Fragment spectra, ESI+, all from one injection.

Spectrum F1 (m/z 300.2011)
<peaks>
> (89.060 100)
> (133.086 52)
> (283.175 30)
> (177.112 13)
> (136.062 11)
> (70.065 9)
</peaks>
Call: C12H26O7, seen as [M+NH4]+; assigned to Hexaethylene glycol, OCCOCCOCCOCCOCCOCCO. Class: Organooxygen compounds. Retention time: 1.0 min.
Chance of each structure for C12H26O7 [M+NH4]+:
- Hexaethylene glycol, OCCOCCOCCOCCOCCOCCO 93%
- not listed 7%
Peak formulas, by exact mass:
- 283.175 C12H27O7+ (NH3 lost)
- 89.060 C4H9O2+

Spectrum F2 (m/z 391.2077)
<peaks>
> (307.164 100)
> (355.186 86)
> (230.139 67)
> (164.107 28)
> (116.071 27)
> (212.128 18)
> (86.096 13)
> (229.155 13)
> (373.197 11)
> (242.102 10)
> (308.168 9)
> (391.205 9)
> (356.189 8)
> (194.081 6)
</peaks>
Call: Likely formula C17H30N2O8 ([M+H]+, ion C17H31N2O8+). Class: Carboxylic acids and derivatives. Retention time: 1.0 min.
Chance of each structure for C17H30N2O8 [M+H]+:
- CC(C)CC(NCC(=O)C(O)C(O)C(O)CO)C(=O)N1CCCC1C(=O)O (in silico) 15%
- not listed 85%
Peak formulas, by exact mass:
- 391.205 precursor
- 373.197 C17H29N2O7+ (H2O lost)
- 355.186 C17H27N2O6+ (2 H2O lost)
- 307.164 C16H23N2O4+ (CH8O4 lost)
- 242.102 C11H16NO5+ (C6H15NO3 lost)
- 230.139 C11H20NO4+ (C6H11NO4 lost)
- 229.155 C11H21N2O3+ (C6H10O5 lost)
- 212.128 C11H18NO3+ (C6H13NO5 lost)
- 194.081 C10H12NO3+ (C7H19NO5 lost)
- 164.107 C10H14NO+
- 116.071 C5H10NO2+
- 86.096 C5H12N+

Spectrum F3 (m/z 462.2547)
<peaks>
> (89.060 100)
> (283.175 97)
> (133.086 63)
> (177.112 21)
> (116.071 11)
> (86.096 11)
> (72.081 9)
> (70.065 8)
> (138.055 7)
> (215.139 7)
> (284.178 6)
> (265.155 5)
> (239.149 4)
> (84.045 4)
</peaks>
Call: Likely formula C18H36O12 ([M+NH4]+, ion C18H40NO12+). Class: Organooxygen compounds. Retention time: 1.1 min.
Chance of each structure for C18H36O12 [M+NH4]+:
- OCCOCCOCCOCCOCCOCCOC1OC(CO)C(O)C(O)C1O (in silico) 20%
- not listed 80%
Peak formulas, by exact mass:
- 283.175 C12H27O7+ (C6H13NO5 lost)
- 239.149 C10H23O6+
- 177.112 C8H17O4+
- 89.060 C4H9O2+

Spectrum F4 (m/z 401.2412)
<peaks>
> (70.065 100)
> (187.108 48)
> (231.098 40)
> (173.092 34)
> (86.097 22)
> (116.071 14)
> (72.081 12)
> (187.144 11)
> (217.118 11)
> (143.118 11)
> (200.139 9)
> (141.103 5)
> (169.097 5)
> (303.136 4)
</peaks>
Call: Likely formula C18H32N4O6 ([M+H]+, ion C18H33N4O6+). Retention time: 1.1 min.
Peak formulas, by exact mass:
- 231.098 C9H15N2O5+ (C9H18N2O lost)
- 217.118 C9H17N2O4+ (C9H16N2O2 lost)
- 200.139 C9H18N3O2+
- 187.144 C9H19N2O2+
- 187.108 C8H15N2O3+
- 173.092 C7H13N2O3+
- 169.097 C8H13N2O2+
- 143.118 C7H15N2O+
- 141.103 C7H13N2O+
- 116.071 C5H10NO2+
- 86.097 C5H12N+
- 72.081 C4H10N+
- 70.065 C4H8N+

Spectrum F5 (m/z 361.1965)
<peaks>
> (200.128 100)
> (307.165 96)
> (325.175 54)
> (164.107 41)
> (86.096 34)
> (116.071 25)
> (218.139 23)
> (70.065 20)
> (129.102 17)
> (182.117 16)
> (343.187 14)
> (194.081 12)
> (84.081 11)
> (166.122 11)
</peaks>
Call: Likely formula C16H28N2O7 ([M+H]+, ion C16H29N2O7+). Class: Carboxylic acids and derivatives. Retention time: 1.1 min.
Peak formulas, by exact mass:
- 343.187 C16H27N2O6+ (H2O lost)
- 325.175 C16H25N2O5+ (2 H2O lost)
- 307.165 C16H23N2O4+ (3 H2O lost)
- 218.139 C10H20NO4+ (C6H9NO3 lost)
- 200.128 C10H18NO3+ (C6H11NO4 lost)
- 194.081 C10H12NO3+ (C6H17NO4 lost)
- 182.117 C10H16NO2+ (C6H13NO5 lost)
- 166.122 C10H16NO+ (C6H13NO6 lost)
- 164.107 C10H14NO+ (C6H15NO6 lost)
- 129.102 C6H13N2O+
- 116.071 C5H10NO2+
- 86.096 C5H12N+
- 84.081 C5H10N+
- 70.065 C4H8N+

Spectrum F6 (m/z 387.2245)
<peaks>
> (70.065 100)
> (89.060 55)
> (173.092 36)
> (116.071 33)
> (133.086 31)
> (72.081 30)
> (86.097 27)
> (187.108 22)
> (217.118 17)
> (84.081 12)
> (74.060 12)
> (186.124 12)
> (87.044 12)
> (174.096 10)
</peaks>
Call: Likely formula C17H30N4O6 ([M+H]+, ion C17H31N4O6+). Retention time: 1.1 min.
Peak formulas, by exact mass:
- 217.118 C9H17N2O4+ (C8H14N2O2 lost)
- 187.108 C8H15N2O3+
- 186.124 C8H16N3O2+
- 173.092 C7H13N2O3+
- 116.071 C5H10NO2+
- 89.060 C4H9O2+
- 87.044 C4H7O2+
- 86.097 C5H12N+
- 84.081 C5H10N+
- 74.060 C3H8NO+
- 72.081 C4H10N+
- 70.065 C4H8N+

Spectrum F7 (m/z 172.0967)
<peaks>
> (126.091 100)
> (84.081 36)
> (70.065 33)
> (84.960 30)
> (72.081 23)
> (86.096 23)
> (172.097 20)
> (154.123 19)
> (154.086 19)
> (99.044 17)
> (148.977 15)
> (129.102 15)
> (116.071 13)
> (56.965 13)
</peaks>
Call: Likely formula C8H13NO3 ([M+H]+, ion C8H14NO3+). Retention time: 1.1 min.
Peak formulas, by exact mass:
- 172.097 precursor
- 154.086 C8H12NO2+ (H2O lost)
- 126.091 C7H12NO+ (CH2O2 lost)
- 116.071 C5H10NO2+ (C3H4O lost)
- 99.044 C5H7O2+ (C3H7NO lost)
- 86.096 C5H12N+ (C3H2O3 lost)
- 84.081 C5H10N+ (C3H4O3 lost)
- 72.081 C4H10N+ (C4H4O3 lost)
- 70.065 C4H8N+ (C4H6O3 lost)

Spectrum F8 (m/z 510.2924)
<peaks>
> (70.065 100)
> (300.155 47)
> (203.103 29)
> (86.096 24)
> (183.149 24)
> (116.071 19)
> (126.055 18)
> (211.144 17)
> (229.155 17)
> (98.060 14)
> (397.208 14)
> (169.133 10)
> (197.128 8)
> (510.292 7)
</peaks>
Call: Likely formula C24H39N5O7 ([M+H]+, ion C24H40N5O7+). Class: Polypeptides. Retention time: 1.1 min.
Peak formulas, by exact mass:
- 510.292 precursor
- 397.208 C18H29N4O6+ (C6H11NO lost)
- 300.155 C13H22N3O5+
- 229.155 C11H21N2O3+
- 211.144 C11H19N2O2+
- 203.103 C8H15N2O4+
- 197.128 C10H17N2O2+
- 183.149 C10H19N2O+
- 169.133 C9H17N2O+
- 126.055 C6H8NO2+
- 116.071 C5H10NO2+
- 98.060 C5H8NO+
- 86.096 C5H12N+
- 70.065 C4H8N+

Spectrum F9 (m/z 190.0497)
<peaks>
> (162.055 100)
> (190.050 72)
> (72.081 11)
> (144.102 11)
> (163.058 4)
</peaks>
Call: Likely formula C10H7NO3 ([M+H]+, ion C10H8NO3+). Retention time: 1.2 min.
Chance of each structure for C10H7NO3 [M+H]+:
- Kynurenic acid, O=C(O)c1cc(=O)c2ccccc2[nH]1 30%
- 8-hydroxy-2-quinolinecarboxylic acid, O=C(O)c1ccc2cccc(O)c2n1 5%
- not listed 65%
Peak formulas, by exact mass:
- 190.050 precursor
- 162.055 C9H8NO2+ (CO lost)

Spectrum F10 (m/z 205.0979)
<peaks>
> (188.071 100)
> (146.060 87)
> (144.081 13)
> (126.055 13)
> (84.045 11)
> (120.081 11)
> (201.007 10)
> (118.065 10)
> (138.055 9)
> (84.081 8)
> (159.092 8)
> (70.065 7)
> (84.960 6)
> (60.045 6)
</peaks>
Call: Formula C11H12N2O2, ion [M+H]+. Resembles Tryptophan (NC(Cc1c[nH]c2ccccc12)C(=O)O) but not peak for peak; possibly an isomer. Ambiguous: O=C(O)CNCc1c[nH]c2ccccc12 fits too. Compound class: Indoles and derivatives. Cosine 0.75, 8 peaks. Retention time: 1.2 min.
Peak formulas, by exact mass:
- 188.071 C11H10NO2+ (NH3 lost)
- 159.092 C10H11N2+ (CH2O2 lost)
- 146.060 C9H8NO+ (C2H5NO lost)
- 144.081 C10H10N+ (CH3NO2 lost)
- 118.065 C8H8N+ (C3H5NO2 lost)

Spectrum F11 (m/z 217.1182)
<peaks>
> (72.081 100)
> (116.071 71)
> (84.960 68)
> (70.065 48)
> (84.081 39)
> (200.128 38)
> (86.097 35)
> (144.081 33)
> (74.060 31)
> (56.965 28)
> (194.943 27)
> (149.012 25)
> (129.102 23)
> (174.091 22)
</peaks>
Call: The ion is C9H17N2O4+. Retention time: 1.2 min.
Peak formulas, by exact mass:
- 129.102 C6H13N2O+ (C3H4O3 lost)
- 116.071 C5H10NO2+ (C4H7NO2 lost)
- 86.097 C5H12N+ (C4H5NO4 lost)
- 84.081 C5H10N+ (C4H7NO4 lost)
- 74.060 C3H8NO+ (C6H9NO3 lost)
- 72.081 C4H10N+ (C5H7NO4 lost)
- 70.065 C4H8N+ (C5H9NO4 lost)

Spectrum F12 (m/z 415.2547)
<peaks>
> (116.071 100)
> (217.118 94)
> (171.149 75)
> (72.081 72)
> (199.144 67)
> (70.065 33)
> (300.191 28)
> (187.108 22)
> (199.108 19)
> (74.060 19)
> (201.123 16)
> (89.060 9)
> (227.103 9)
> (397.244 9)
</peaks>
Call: Likely formula C19H34N4O6 ([M+H]+, ion C19H35N4O6+). Class: Carboxylic acids and derivatives. Retention time: 1.3 min.
Chance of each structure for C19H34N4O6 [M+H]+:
- CC(C)C(N)C(=O)NC(C(=O)NC(C(=O)N1CCCC1C(=O)O)C(C)O)C(C)C (in silico) 14%
- not listed 86%
Peak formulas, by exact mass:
- 397.244 C19H33N4O5+ (H2O lost)
- 300.191 C14H26N3O4+ (C5H9NO2 lost)
- 227.103 C10H15N2O4+ (C9H20N2O2 lost)
- 217.118 C9H17N2O4+ (C10H18N2O2 lost)
- 201.123 C9H17N2O3+
- 199.144 C10H19N2O2+
- 199.108 C9H15N2O3+
- 187.108 C8H15N2O3+
- 171.149 C9H19N2O+
- 116.071 C5H10NO2+
- 89.060 C4H9O2+
- 74.060 C3H8NO+
- 72.081 C4H10N+
- 70.065 C4H8N+

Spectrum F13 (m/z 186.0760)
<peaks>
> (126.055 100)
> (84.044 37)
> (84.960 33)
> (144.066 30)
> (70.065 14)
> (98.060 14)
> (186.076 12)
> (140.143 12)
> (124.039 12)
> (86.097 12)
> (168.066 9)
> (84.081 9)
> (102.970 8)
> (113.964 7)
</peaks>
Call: The ion is C8H12NO4+. Retention time: 1.3 min.
Chance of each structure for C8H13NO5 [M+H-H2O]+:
- CC(=O)NC1C2OCC(O2)C(O)C1O 17%
- not listed 83%
Peak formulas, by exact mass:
- 186.076 precursor
- 168.066 C8H10NO3+ (H2O lost)
- 144.066 C6H10NO3+ (C2H2O lost)
- 126.055 C6H8NO2+ (C2H4O2 lost)
- 124.039 C6H6NO2+ (C2H6O2 lost)
- 98.060 C5H8NO+ (C3H4O3 lost)
- 86.097 C5H12N+ (C3O4 lost)
- 84.081 C5H10N+ (C3H2O4 lost)
- 84.044 C4H6NO+ (C4H6O3 lost)
- 70.065 C4H8N+ (C4H4O4 lost)

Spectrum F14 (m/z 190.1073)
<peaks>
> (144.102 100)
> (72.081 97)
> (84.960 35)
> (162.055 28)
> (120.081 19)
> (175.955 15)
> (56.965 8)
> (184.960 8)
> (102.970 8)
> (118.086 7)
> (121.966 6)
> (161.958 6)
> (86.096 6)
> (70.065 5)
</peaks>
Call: The ion is C8H16NO4+. Class: Carboxylic acids and derivatives. Retention time: 1.4 min.
Peak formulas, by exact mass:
- 144.102 C7H14NO2+ (CH2O2 lost)
- 118.086 C5H12NO2+ (C3H4O2 lost)
- 86.096 C5H12N+ (C3H4O4 lost)
- 72.081 C4H10N+ (C4H6O4 lost)
- 70.065 C4H8N+ (C4H8O4 lost)

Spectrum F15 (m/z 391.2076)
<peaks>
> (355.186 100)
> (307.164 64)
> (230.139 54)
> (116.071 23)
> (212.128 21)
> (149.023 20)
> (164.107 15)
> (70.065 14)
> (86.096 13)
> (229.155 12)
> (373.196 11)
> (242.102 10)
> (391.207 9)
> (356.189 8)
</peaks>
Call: Likely formula C17H30N2O8 ([M+H]+, ion C17H31N2O8+). Class: Carboxylic acids and derivatives. Retention time: 1.6 min.
Chance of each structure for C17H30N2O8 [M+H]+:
- CC(C)CC(NCC(=O)C(O)C(O)C(O)CO)C(=O)N1CCCC1C(=O)O (in silico) 15%
- not listed 85%
Peak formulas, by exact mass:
- 391.207 precursor
- 373.196 C17H29N2O7+ (H2O lost)
- 355.186 C17H27N2O6+ (2 H2O lost)
- 307.164 C16H23N2O4+ (CH8O4 lost)
- 242.102 C11H16NO5+ (C6H15NO3 lost)
- 230.139 C11H20NO4+ (C6H11NO4 lost)
- 229.155 C11H21N2O3+ (C6H10O5 lost)
- 212.128 C11H18NO3+ (C6H13NO5 lost)
- 164.107 C10H14NO+
- 149.023 C8H5O3+
- 116.071 C5H10NO2+
- 86.096 C5H12N+
- 70.065 C4H8N+

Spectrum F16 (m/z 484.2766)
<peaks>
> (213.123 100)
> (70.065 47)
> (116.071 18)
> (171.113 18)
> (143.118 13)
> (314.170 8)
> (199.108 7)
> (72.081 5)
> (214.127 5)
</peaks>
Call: Likely formula C22H37N5O7 ([M+H]+, ion C22H38N5O7+). Class: Polypeptides. Retention time: 1.6 min.
Chance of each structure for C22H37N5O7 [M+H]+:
- CC(N)C(=O)NC(C(=O)NC(C(=O)N1CCCC1C(=O)N1CCCC1C(=O)O)C(C)O)C(C)C (in silico) 16%
- not listed 84%
Peak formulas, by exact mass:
- 314.170 C14H24N3O5+ (C8H14N2O2 lost)
- 213.123 C10H17N2O3+
- 199.108 C9H15N2O3+
- 171.113 C8H15N2O2+
- 143.118 C7H15N2O+
- 116.071 C5H10NO2+
- 72.081 C4H10N+
- 70.065 C4H8N+

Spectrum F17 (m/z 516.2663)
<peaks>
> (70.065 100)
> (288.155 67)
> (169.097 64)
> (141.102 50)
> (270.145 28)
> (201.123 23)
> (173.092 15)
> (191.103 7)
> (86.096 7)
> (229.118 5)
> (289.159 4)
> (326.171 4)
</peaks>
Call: Likely formula C22H37N5O9 ([M+H]+, ion C22H38N5O9+). Class: Polypeptides. Retention time: 1.6 min.
Chance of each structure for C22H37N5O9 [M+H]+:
- CC(C)CC(NC(=O)C(N)CC(=O)O)C(=O)N1CCCC1C(=O)NC(C)C(=O)NC(C(=O)O)C(C)O (in silico) 6%
- CCC(C)C(NC(=O)C(N)CC(=O)O)C(=O)N1CCCC1C(=O)NC(C)C(=O)NC(C(=O)O)C(C)O (in silico) 5%
- not listed 89%
Peak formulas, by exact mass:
- 326.171 C15H24N3O5+ (C7H14N2O4 lost)
- 288.155 C12H22N3O5+
- 270.145 C12H20N3O4+
- 229.118 C10H17N2O4+
- 201.123 C9H17N2O3+
- 191.103 C7H15N2O4+
- 173.092 C7H13N2O3+
- 169.097 C8H13N2O2+
- 141.102 C7H13N2O+
- 86.096 C5H12N+
- 70.065 C4H8N+

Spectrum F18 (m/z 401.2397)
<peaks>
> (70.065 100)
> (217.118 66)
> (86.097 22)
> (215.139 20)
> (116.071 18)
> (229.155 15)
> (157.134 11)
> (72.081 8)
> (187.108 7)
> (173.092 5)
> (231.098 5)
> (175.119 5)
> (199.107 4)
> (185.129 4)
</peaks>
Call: Likely formula C18H32N4O6 ([M+H]+, ion C18H33N4O6+). Retention time: 1.6 min.
Peak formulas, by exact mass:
- 231.098 C9H15N2O5+ (C9H18N2O lost)
- 229.155 C11H21N2O3+ (C7H12N2O3 lost)
- 217.118 C9H17N2O4+ (C9H16N2O2 lost)
- 215.139 C10H19N2O3+ (C8H14N2O3 lost)
- 199.107 C9H15N2O3+
- 187.108 C8H15N2O3+
- 185.129 C9H17N2O2+
- 175.119 C6H15N4O2+
- 173.092 C7H13N2O3+
- 157.134 C8H17N2O+
- 116.071 C5H10NO2+
- 86.097 C5H12N+
- 72.081 C4H10N+
- 70.065 C4H8N+

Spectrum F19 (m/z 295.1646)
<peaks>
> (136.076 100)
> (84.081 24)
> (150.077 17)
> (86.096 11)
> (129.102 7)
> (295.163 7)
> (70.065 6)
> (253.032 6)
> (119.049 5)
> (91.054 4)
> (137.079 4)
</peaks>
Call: [M+H]+ of C15H22N2O4: H-Tyr-Ile-OH, CCC(C)C(NC(=O)C(N)Cc1ccc(O)cc1)C(=O)O, or an isomer much like it. Class: Carboxylic acids and derivatives. Retention time: 1.6 min.
Chance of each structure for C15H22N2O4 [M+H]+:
- H-Tyr-Ile-OH, CCC(C)C(NC(=O)C(N)Cc1ccc(O)cc1)C(=O)O 16%
- H-Tyr-Leu-OH, CC(C)CC(NC(=O)C(N)Cc1ccc(O)cc1)C(=O)O 9%
- not listed 75%
Peak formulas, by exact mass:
- 295.163 precursor
- 136.076 C8H10NO+ (C7H13NO3 lost)
- 129.102 C6H13N2O+ (C9H10O3 lost)
- 119.049 C8H7O+ (C7H16N2O3 lost)
- 91.054 C7H7+
- 86.096 C5H12N+
- 84.081 C5H10N+
- 70.065 C4H8N+

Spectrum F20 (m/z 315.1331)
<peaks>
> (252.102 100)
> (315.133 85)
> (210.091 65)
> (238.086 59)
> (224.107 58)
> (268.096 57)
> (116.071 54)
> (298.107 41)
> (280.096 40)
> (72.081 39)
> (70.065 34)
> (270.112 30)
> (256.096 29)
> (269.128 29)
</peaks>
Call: Likely formula C17H18N2O4 ([M+H]+, ion C17H19N2O4+). Retention time: 1.7 min.
Peak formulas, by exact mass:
- 315.133 precursor
- 298.107 C17H16NO4+ (NH3 lost)
- 280.096 C17H14NO3+ (H2O + NH3 lost)
- 270.112 C16H16NO3+ (CH3NO lost)
- 269.128 C16H17N2O2+ (CH2O2 lost)
- 268.096 C16H14NO3+ (CH5NO lost)
- 256.096 C15H14NO3+ (C2H5NO lost)
- 252.102 C16H14NO2+ (CH5NO2 lost)
- 238.086 C15H12NO2+ (C2H7NO2 lost)
- 224.107 C15H14NO+ (C2H5NO3 lost)
- 210.091 C14H12NO+ (C3H7NO3 lost)
- 116.071 C5H10NO2+ (C12H9NO2 lost)
- 72.081 C4H10N+
- 70.065 C4H8N+

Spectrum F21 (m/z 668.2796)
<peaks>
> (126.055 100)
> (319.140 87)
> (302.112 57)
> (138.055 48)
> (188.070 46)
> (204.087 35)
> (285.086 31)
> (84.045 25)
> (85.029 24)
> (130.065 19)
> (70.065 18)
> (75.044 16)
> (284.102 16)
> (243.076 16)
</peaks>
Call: Likely formula C29H41N5O13 ([M+H]+, ion C29H42N5O13+). Retention time: 1.7 min.
Peak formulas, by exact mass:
- 302.112 C15H16N3O4+
- 285.086 C15H13N2O4+
- 284.102 C15H14N3O3+
- 243.076 C13H11N2O3+
- 204.087 C8H14NO5+
- 188.070 C11H10NO2+
- 138.055 C7H8NO2+
- 130.065 C9H8N+
- 126.055 C6H8NO2+
- 85.029 C4H5O2+
- 84.045 C4H6NO+
- 75.044 C3H7O2+
- 70.065 C4H8N+

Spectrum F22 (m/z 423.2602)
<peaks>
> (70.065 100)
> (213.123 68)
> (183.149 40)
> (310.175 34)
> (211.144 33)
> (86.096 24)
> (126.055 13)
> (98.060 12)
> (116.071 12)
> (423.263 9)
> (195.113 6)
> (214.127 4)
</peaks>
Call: Likely formula C21H34N4O5 ([M+H]+, ion C21H35N4O5+). Class: Polypeptides. Retention time: 1.8 min.
Chance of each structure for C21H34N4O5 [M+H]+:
- CC(C)CC(N)C(=O)N1CCCC1C(=O)N1CCCC1C(=O)N1CCCC1C(=O)O (in silico) 12%
- CCC(C)C(N)C(=O)N1CCCC1C(=O)N1CCCC1C(=O)N1CCCC1C(=O)O (in silico) 9%
- not listed 79%
Peak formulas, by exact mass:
- 423.263 precursor
- 310.175 C15H24N3O4+ (C6H11NO lost)
- 213.123 C10H17N2O3+
- 211.144 C11H19N2O2+
- 195.113 C10H15N2O2+
- 183.149 C10H19N2O+
- 126.055 C6H8NO2+
- 116.071 C5H10NO2+
- 98.060 C5H8NO+
- 86.096 C5H12N+
- 70.065 C4H8N+

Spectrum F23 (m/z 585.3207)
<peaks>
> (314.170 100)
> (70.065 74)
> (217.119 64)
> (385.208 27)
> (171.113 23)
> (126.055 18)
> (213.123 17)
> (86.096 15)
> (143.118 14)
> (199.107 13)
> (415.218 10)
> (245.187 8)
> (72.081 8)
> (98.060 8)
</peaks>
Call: Likely formula C26H44N6O9 ([M+H]+, ion C26H45N6O9+). Class: Polypeptides. Retention time: 1.9 min.
Peak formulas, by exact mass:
- 415.218 C18H31N4O7+ (C8H14N2O2 lost)
- 385.208 C17H29N4O6+
- 314.170 C14H24N3O5+
- 245.187 C12H25N2O3+
- 213.123 C10H17N2O3+
- 199.107 C9H15N2O3+
- 171.113 C8H15N2O2+
- 143.118 C7H15N2O+
- 126.055 C6H8NO2+
- 98.060 C5H8NO+
- 86.096 C5H12N+
- 72.081 C4H10N+
- 70.065 C4H8N+

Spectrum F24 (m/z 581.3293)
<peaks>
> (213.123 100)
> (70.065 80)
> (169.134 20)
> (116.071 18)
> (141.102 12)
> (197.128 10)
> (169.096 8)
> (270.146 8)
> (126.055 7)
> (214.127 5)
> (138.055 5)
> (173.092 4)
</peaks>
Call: The ion is C27H45N6O8+. Class: Polypeptides. Retention time: 1.9 min.
Peak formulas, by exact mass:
- 213.123 C10H17N2O3+
- 197.128 C10H17N2O2+
- 173.092 C7H13N2O3+
- 169.134 C9H17N2O+
- 169.096 C8H13N2O2+
- 141.102 C7H13N2O+
- 138.055 C7H8NO2+
- 126.055 C6H8NO2+
- 116.071 C5H10NO2+
- 70.065 C4H8N+

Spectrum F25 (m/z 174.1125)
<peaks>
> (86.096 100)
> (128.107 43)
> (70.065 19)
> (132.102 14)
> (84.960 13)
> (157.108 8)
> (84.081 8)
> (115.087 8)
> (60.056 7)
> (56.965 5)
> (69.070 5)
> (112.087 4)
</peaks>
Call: Likely formula C8H15NO3 ([M+H]+, ion C8H16NO3+). Class: Carboxylic acids and derivatives. Retention time: 1.9 min.
Chance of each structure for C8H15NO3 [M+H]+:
- N-acetyl-l-leucine, CC(=O)NC(CC(C)C)C(=O)O 15%
- N-Acetyl-allo-isoleucine, CCC(C)C(NC(C)=O)C(=O)O 9%
- N-acetyl-d-norleucine, CCCCC(NC(C)=O)C(=O)O 8%
- not listed 68%
Peak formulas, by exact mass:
- 132.102 C6H14NO2+ (C2H2O lost)
- 128.107 C7H14NO+ (CH2O2 lost)
- 86.096 C5H12N+ (C3H4O3 lost)
- 84.081 C5H10N+ (C3H6O3 lost)
- 70.065 C4H8N+ (C4H8O3 lost)
- 69.070 C5H9+ (C3H7NO3 lost)

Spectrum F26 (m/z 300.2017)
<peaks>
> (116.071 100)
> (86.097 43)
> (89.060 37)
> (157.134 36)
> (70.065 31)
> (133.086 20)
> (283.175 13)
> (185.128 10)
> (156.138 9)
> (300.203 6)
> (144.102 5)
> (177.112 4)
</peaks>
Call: The ion is C12H30NO7+. Class: Organooxygen compounds. Retention time: 1.9 min.
Peak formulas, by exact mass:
- 300.203 precursor
- 283.175 C12H27O7+ (NH3 lost)
- 156.138 C9H18NO+ (C3H12O6 lost)
- 89.060 C4H9O2+

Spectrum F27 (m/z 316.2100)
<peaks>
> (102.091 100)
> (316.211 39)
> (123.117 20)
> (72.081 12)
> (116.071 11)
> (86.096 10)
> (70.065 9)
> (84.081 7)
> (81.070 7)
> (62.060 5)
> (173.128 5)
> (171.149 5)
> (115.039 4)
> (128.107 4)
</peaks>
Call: Likely formula C16H29NO5 ([M+H]+, ion C16H30NO5+). Class: Fatty Acyls. Retention time: 2.0 min.
Chance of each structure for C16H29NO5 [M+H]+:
- COC(=O)CCC(=O)OCCN1C(C)(C)CC(O)CC1(C)C 10%
- CC1(C)CC(OC(=O)CCCC(=O)O)CC(C)(C)N1CCO (in silico) 4%
- COC(=O)CCC(=O)OC1CC(C)(C)N(CCO)C(C)(C)C1 (in silico) 4%
- not listed 82%
Peak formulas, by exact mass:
- 316.211 precursor
- 128.107 C7H14NO+ (C9H16O4 lost)
- 123.117 C9H15+ (C7H15NO5 lost)
- 116.071 C5H10NO2+
- 115.039 C5H7O3+
- 102.091 C5H12NO+
- 86.096 C5H12N+
- 84.081 C5H10N+
- 81.070 C6H9+
- 72.081 C4H10N+
- 70.065 C4H8N+
- 62.060 C2H8NO+

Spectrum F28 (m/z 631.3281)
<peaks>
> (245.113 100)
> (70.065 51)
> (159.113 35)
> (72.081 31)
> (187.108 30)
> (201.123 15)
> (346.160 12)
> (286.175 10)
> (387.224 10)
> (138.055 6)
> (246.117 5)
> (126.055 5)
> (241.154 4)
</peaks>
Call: Likely formula C27H46N6O11 ([M+H]+, ion C27H47N6O11+). Retention time: 2.0 min.
Peak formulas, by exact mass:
- 286.175 C13H24N3O4+
- 245.113 C10H17N2O5+
- 241.154 C12H21N2O3+
- 201.123 C9H17N2O3+
- 187.108 C8H15N2O3+
- 159.113 C7H15N2O2+
- 138.055 C7H8NO2+
- 126.055 C6H8NO2+
- 72.081 C4H10N+
- 70.065 C4H8N+

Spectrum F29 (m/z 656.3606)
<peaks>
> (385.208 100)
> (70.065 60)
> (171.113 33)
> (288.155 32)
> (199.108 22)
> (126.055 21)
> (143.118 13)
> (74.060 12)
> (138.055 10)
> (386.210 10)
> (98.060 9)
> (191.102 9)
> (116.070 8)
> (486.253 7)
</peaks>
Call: Likely formula C29H49N7O10 ([M+H]+, ion C29H50N7O10+). Class: Polypeptides. Retention time: 2.0 min.
Chance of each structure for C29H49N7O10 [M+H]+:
- CC(N)C(=O)NC(C(=O)NC(C(=O)N1CCCC1C(=O)N1CCCC1C(=O)NC(C(=O)NC(C)C(=O)O)C(C)O)C(C)O)C(C)C (in silico) 15%
- not listed 85%
Peak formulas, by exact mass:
- 288.155 C12H22N3O5+
- 199.108 C9H15N2O3+
- 191.102 C7H15N2O4+
- 171.113 C8H15N2O2+
- 143.118 C7H15N2O+
- 138.055 C7H8NO2+
- 126.055 C6H8NO2+
- 116.070 C5H10NO2+
- 98.060 C5H8NO+
- 74.060 C3H8NO+
- 70.065 C4H8N+

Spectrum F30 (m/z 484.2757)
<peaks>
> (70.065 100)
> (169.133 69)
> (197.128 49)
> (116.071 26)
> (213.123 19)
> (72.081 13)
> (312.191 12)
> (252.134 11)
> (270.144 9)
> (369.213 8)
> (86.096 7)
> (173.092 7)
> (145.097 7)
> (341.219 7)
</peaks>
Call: Likely formula C22H37N5O7 ([M+H]+, ion C22H38N5O7+). Class: Polypeptides. Retention time: 2.1 min.
Peak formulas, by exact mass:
- 369.213 C17H29N4O5+ (C5H9NO2 lost)
- 341.219 C16H29N4O4+ (C6H9NO3 lost)
- 312.191 C15H26N3O4+ (C7H12N2O3 lost)
- 270.144 C12H20N3O4+
- 252.134 C12H18N3O3+
- 213.123 C10H17N2O3+
- 197.128 C10H17N2O2+
- 173.092 C7H13N2O3+
- 169.133 C9H17N2O+
- 145.097 C6H13N2O2+
- 116.071 C5H10NO2+
- 86.096 C5H12N+
- 72.081 C4H10N+
- 70.065 C4H8N+

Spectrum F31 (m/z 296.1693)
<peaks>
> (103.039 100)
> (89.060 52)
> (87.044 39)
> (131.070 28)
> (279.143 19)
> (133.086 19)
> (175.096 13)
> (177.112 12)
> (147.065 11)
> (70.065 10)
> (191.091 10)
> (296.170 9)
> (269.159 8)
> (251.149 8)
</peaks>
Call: The ion is C12H26NO7+. Retention time: 2.2 min.
Peak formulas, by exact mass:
- 296.170 precursor
- 279.143 C12H23O7+ (NH3 lost)
- 269.159 C11H25O7+ (HCN lost)
- 251.149 C11H23O6+ (CH3NO lost)
- 191.091 C8H15O5+ (C4H11NO2 lost)
- 177.112 C8H17O4+ (C4H9NO3 lost)
- 175.096 C8H15O4+ (C4H11NO3 lost)
- 147.065 C6H11O4+ (C6H15NO3 lost)
- 131.070 C6H11O3+ (C6H15NO4 lost)
- 103.039 C4H7O3+ (C8H19NO4 lost)
- 89.060 C4H9O2+
- 87.044 C4H7O2+

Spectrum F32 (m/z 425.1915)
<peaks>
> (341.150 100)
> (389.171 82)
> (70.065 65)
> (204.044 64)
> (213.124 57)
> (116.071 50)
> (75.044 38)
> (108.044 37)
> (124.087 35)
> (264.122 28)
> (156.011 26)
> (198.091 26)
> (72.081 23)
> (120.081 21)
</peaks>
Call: Likely formula C20H28N2O8 ([M+H]+, ion C20H29N2O8+). Class: Carboxylic acids and derivatives. Retention time: 2.2 min.
Chance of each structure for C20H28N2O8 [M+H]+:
- O=C(CNC(Cc1ccccc1)C(=O)N1CCCC1C(=O)O)C(O)C(O)C(O)CO (in silico) 9%
- O=C(O)C1CCCN1C(=O)C(Cc1ccccc1)NCC1(O)OC(CO)C(O)C1O (in silico) 3%
- not listed 88%
Peak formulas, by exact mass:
- 389.171 C20H25N2O6+ (2 H2O lost)
- 341.150 C19H21N2O4+ (CH8O4 lost)
- 264.122 C14H18NO4+ (C6H11NO4 lost)
- 213.124 C10H17N2O3+
- 198.091 C13H12NO+
- 120.081 C8H10N+
- 116.071 C5H10NO2+
- 108.044 C6H6NO+
- 75.044 C3H7O2+
- 72.081 C4H10N+
- 70.065 C4H8N+

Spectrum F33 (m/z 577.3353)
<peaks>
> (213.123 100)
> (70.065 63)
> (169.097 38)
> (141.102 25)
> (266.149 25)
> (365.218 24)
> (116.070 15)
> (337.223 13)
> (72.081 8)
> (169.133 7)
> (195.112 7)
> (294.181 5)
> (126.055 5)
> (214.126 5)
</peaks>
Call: Likely formula C28H44N6O7 ([M+H]+, ion C28H45N6O7+). Class: Polypeptides. Retention time: 2.2 min.
Chance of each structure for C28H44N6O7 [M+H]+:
- CC(N)C(=O)N1CCCC1C(=O)N1CCCC1C(=O)NC(C(=O)N1CCCC1C(=O)N1CCCC1C(=O)O)C(C)C (in silico) 19%
- not listed 81%
Peak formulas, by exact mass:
- 365.218 C18H29N4O4+
- 294.181 C15H24N3O3+
- 266.149 C13H20N3O3+
- 213.123 C10H17N2O3+
- 195.112 C10H15N2O2+
- 169.133 C9H17N2O+
- 169.097 C8H13N2O2+
- 141.102 C7H13N2O+
- 126.055 C6H8NO2+
- 116.070 C5H10NO2+
- 72.081 C4H10N+
- 70.065 C4H8N+

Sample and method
Organism: Homo sapiens
Mass spectrometer: Q Exactive
Study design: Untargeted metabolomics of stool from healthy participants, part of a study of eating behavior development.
Sample: clinical group: healthy; extract: ethanol-water (9:1); method: C18 RP-UHPLC, Q Exactive, positive mode; material: stool
Study: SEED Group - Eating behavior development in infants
Keywords: Metabolomics
